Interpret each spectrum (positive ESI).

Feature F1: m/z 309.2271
93.0700:0.25 "C7H9+",97.0648:0.24 "C6H9O+",99.0441:0.47 "C5H7O2+",107.0855:0.26 "C8H11+",109.0649:0.52 "C7H9O+",117.0910:1.00 "C6H13O2+",123.0805:0.61,135.0804:0.27 "C9H11O+",273.1486:0.30,291.1595:0.37
Annotation: C15H33O6+; most likely C15H32O6 as [M+H]+. No structure assigned. Retention time: 340 s.

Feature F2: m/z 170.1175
79.0544:0.46 "C6H7+ (C3H9NO2 lost)",83.0857:0.56 "C6H11+ (C3H5NO2 lost)",97.1012:1.00 "C7H13+ (C2H3NO2 lost)",107.0856:0.98 "C8H11+ (CH5NO2 lost)",124.1122:0.50 "C8H14N+ (CH2O2 lost)",125.0961:0.89 "C8H13O+ (CH3NO lost)",135.0805:0.45 "C9H11O+ (H2O + NH3 lost)",142.1227:0.29 "C8H16NO+ (CO lost)",153.0911:0.27 "C9H13O2+ (NH3 lost)",170.1175:0.59 "C9H16NO2+ precursor"
Annotation: Ion formula C9H16NO2+; adduct and structure open. Possibly formed in the source. Retention time: 340 s.

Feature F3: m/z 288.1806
95.0492:0.03,99.0441:0.03,111.0805:0.15 "C7H11O+",153.0911:1.00 "C9H13O2+",171.1017:0.47 "C9H15O3+"
Annotation: C14H26NO5+; most likely C14H22O5 as [M+NH4]+. No structure assigned. Retention time: 342 s.

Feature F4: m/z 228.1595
95.0492:1.00 "C6H7O+",99.0441:0.13 "C5H7O2+",109.0648:0.05 "C7H9O+",135.0805:0.05 "C9H11O+ (C3H11NO2 lost)",151.1118:0.04 "C10H15O+ (C2H7NO2 lost)",153.0910:0.52 "C9H13O2+ (C3H9NO lost)",169.1224:0.06 "C10H17O2+ (C2H5NO lost)",175.1119:0.03,193.1226:0.05 "C12H17O2+ (H2O + NH3 lost)",211.1331:0.04 "C12H19O3+ (NH3 lost)"
Annotation: Ion formula C12H22NO3+; adduct and structure open. Retention time: 343 s.

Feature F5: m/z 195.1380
93.0699:0.58 "C7H9+",95.0856:0.83 "C7H11+",99.0441:0.34 "C5H7O2+ (C7H12 lost)",107.0856:0.50 "C8H11+ (C4H8O2 lost)",119.0856:0.72 "C9H11+ (C3H8O2 lost)",135.0805:0.34 "C9H11O+ (C3H8O lost)",135.1168:0.65 "C10H15+ (C2H4O2 lost)",137.0961:1.00 "C9H13O+ (C3H6O lost)",159.1170:0.84 "C12H15+ (2 H2O lost)",177.1274:0.71 "C12H17O+ (H2O lost)"
Annotation: Ion formula C12H19O2+; adduct and structure open. Retention time: 346 s.

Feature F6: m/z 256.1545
95.0492:0.33 "C6H7O+",101.0598:0.25 "C5H9O2+",114.0914:0.16,147.1169:0.22 "C11H15+",161.0963:0.15 "C11H13O+ (C2H9NO3 lost)",175.1118:0.29 "C12H15O+ (CH7NO3 lost)",193.1224:0.30 "C12H17O2+ (CH5NO2 lost)",203.1067:1.00 "C13H15O2+ (2 H2O + NH3 lost)",221.1174:0.83 "C13H17O3+ (H2O + NH3 lost)",239.1280:0.84 "C13H19O4+ (NH3 lost)"
Annotation: Ion formula C13H22NO4+; adduct and structure open. Retention time: 347 s.

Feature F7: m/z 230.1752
95.0856:0.13 "C7H11+",99.0441:0.57 "C5H7O2+",119.0856:0.26 "C9H11+",121.1012:0.18,133.1012:0.16,135.1168:0.24 "C10H15+ (C2H9NO3 lost)",137.0961:0.42 "C9H13O+ (C3H11NO2 lost)",159.1169:0.85 "C12H15+ (H9NO3 lost)",177.1275:1.00 "C12H17O+ (2 H2O + NH3 lost)",195.1380:0.49 "C12H19O2+ (H2O + NH3 lost)"
Annotation: C12H24NO3+; most likely C12H20O3 as [M+NH4]+. No structure assigned. Retention time: 350 s.

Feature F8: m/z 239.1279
111.0805:0.95,123.0805:0.28,147.1169:0.34 "C11H15+ (C2H4O4 lost)",161.0962:0.27 "C11H13O+ (C2H6O3 lost)",165.0911:0.36 "C10H13O2+ (C3H6O2 lost)",175.1118:0.36 "C12H15O+ (CH2O2 + H2O lost)",179.1067:0.35 "C11H15O2+ (C2H4O2 lost)",203.1067:1.00 "C13H15O2+ (2 H2O lost)",207.1016:0.41 "C12H15O3+ (CH4O lost)",221.1175:0.44 "C13H17O3+ (H2O lost)"
Annotation: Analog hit: artemisinin | CC1CCC2C(C)C(=O)OC3OC4(C)CCC1C32OO4 | [M+H-H2O]+ | delta -26.0157 | -C2H2. 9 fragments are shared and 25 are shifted. Ion formula C13H19O4+. The scaffold is a hypothesis. Co-elutes with F6, which gives this ion as a fragment: possibly formed in the source. Retention time: 350 s.

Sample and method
Source given for the study: environmental samples
Acquired on: Q Exactive
Study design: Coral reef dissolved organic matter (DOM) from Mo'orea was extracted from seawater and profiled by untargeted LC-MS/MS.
Method: Q Exactive LC-MS/MS, PPL extract
Setting: coral reef, Mo'orea
Material: seawater DOM (PPL extract)
Dataset: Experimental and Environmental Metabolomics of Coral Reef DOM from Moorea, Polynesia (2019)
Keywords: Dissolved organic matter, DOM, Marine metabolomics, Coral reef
